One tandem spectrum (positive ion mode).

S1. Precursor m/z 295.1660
{"mz": [86.096,91.054,110.068,119.046,130.086,136.076,137.080,165.056,247.109,249.155], "h": [8,7,8,11,6,100,10,6,10,6], "ion": ["C5H12N+","C7H7+","","C3H7N2O3+","C6H12NO2+","C8H10NO+","","","",""]}
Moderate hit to H-Tyr-Leu-OH, CC(C)CC(NC(=O)C(N)Cc1ccc(O)cc1)C(=O)O; C15H22N2O4 as [M+H]+. The formula is firmer than the structure. Ambiguous: H-Tyr-Ile-OH (CCC(C)C(NC(=O)C(N)Cc1ccc(O)cc1)C(=O)O) fits too. Class: Carboxylic acids and derivatives. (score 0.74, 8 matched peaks). Observed at 70 s.

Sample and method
Study organism: Homo sapiens
Instrument: maXis
Medium: tryptic soy broth
Material: culture supernatant
Method: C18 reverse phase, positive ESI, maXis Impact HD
Extract: SPE, 100% methanol elution
Setting: anaerobic
Strain: Bacteroides cellulosilyticus CL02T12C19
Project: HMP cultures full set
MassIVE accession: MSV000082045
